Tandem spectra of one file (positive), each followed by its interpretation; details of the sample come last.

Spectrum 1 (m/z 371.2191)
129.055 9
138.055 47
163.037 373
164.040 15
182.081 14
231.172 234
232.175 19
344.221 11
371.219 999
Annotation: Likely formula C21H32O4 ([M+Na]+, ion C21H32NaO4+). Estimated probability 0.91. Elutes at 5.5 min.
Possible structures for C21H32O4 [M+Na]+ (probability): ACTG toxin B, CC(C)=CCC=C(C)C1CCC(C)(O)C1CC1=C(O)CCC(O)C1=O: 6%; CC(C)=CCCC(C)C1(O)CCC2(C)OC3=C(CC21)C(=O)C(O)CC3: 6%; Tricycloalternarene I, CC(C)=CCCC(C)(O)C1CCC2(C)OC3=C(CC12)C(=O)C(O)CC3: 4%; other: 84%
Annotated peaks: 371.219 = precursor; 231.172 = C14H24NaO+ (C7H8O3 lost); 163.037 = C7H8NaO3+

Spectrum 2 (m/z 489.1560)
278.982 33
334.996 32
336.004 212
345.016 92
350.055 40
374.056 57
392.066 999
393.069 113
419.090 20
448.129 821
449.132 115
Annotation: No confident match or formula. Elutes at 5.6 min.

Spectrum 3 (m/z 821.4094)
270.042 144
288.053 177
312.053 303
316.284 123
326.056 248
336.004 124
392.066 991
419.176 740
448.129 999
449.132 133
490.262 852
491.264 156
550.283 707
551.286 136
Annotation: Unknown. Elutes at 5.6 min.

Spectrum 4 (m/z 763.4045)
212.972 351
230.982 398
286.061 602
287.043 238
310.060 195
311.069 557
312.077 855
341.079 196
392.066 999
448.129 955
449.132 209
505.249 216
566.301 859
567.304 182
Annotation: No confident match or formula. Elutes at 5.6 min.

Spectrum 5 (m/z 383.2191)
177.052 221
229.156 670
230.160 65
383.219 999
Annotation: Likely formula C22H32O4 ([M+Na]+, ion C22H32NaO4+). Likely class: Prenol lipids. Estimated probability 0.99. Elutes at 5.6 min.
Annotated peaks: 383.219 = precursor; 229.156 = C14H22NaO+ (C8H10O3 lost); 177.052 = C8H10NaO3+

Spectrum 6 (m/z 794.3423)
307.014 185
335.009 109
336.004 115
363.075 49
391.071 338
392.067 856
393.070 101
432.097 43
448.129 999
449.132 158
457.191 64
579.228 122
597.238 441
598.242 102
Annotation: No annotation. Elutes at 5.6 min.

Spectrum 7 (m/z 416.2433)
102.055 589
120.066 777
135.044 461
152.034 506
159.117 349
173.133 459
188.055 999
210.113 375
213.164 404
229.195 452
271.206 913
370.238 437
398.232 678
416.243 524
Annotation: Likely formula C24H33NO5 ([M+H]+, ion C24H34NO5+). Estimated probability 0.82. Elutes at 5.6 min.
Annotated peaks: 416.243 = precursor; 398.232 = C24H32NO4+ (H2O lost); 370.238 = C23H32NO3+ (CH2O2 lost); 271.206 = C19H27O+ (C5H7NO4 lost); 229.195 = C17H25+ (C7H9NO5 lost); 213.164 = C16H21+; 210.113 = C11H16NO3+; 188.055 = C7H10NO5+; 173.133 = C13H17+; 159.117 = C12H15+; 152.034 = C7H6NO3+; 135.044 = C8H7O2+; 120.066 = C4H10NO3+; 102.055 = C4H8NO2+

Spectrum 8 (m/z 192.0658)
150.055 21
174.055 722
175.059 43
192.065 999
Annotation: Ion formula C10H10NO3+; adduct and structure open. Estimated probability 1.00. Elutes at 5.6 min.
Annotated peaks: 192.065 = precursor; 174.055 = C10H8NO2+ (H2O lost)

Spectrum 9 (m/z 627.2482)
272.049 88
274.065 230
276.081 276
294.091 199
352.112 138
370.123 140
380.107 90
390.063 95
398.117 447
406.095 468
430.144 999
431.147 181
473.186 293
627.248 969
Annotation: No annotation. Elutes at 5.7 min.

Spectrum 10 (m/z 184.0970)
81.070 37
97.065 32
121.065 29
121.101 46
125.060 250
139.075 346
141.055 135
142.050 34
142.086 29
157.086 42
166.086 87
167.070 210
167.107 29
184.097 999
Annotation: Likely formula C9H13NO3 ([M+H]+, ion C9H14NO3+). Estimated probability 0.91. Elutes at 5.7 min.
Possible structures for C9H13NO3 [M+H]+ (probability): 3-Aipta, CC(=O)C1=C(O)C(C(C)C)NC1=O: 15%; other: 85%
Annotated peaks: 184.097 = precursor; 167.070 = C9H11O3+ (NH3 lost); 166.086 = C9H12NO2+ (H2O lost); 157.086 = C8H13O3+ (HCN lost); 142.086 = C7H12NO2+ (C2H2O lost); 142.050 = C6H8NO3+ (C3H6 lost); 141.055 = C7H9O3+ (C2H5N lost); 139.075 = C8H11O2+ (CH3NO lost); 125.060 = C7H9O2+ (C2H5NO lost); 121.065 = C8H9O+ (CH5NO2 lost); 97.065 = C6H9O+ (C3H5NO2 lost); 81.070 = C6H9+ (C3H5NO3 lost)

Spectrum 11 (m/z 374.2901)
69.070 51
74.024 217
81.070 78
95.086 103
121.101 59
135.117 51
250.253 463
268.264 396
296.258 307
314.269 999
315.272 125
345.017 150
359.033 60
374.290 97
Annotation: Likely formula C20H39NO5 ([M+H]+, ion C20H40NO5+). Likely class: Carboxylic acids and derivatives. Estimated probability 0.95. Elutes at 5.7 min.
Possible structures for C20H39NO5 [M+H]+ (probability): CCCCCCCCCCCCCC(CC(O)C(N)C(=O)O)OC(C)=O (in silico): 12%; other: 88%
Annotated peaks: 374.290 = precursor; 314.269 = C18H36NO3+ (C2H4O2 lost); 296.258 = C18H34NO2+ (C2H6O3 lost); 268.264 = C17H34NO+ (C3H6O4 lost); 250.253 = C17H32N+ (C3H8O5 lost); 135.117 = C10H15+; 121.101 = C9H13+; 95.086 = C7H11+; 81.070 = C6H9+; 74.024 = C2H4NO2+; 69.070 = C5H9+

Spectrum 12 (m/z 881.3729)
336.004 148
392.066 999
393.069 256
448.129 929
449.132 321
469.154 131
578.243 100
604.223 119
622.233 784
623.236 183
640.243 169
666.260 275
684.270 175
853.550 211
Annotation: Unassigned. Elutes at 5.7 min.

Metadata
Organism or sample type: Alternaria
Instrument: Q Exactive
Material: fungal culture extract
Time: 3 weeks
Method: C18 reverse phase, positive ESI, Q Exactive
Extract: ethyl acetate
Data set: Chemical and Genetic Fungal Diversity
Keywords: LCMS, ALTERNARIA
MassIVE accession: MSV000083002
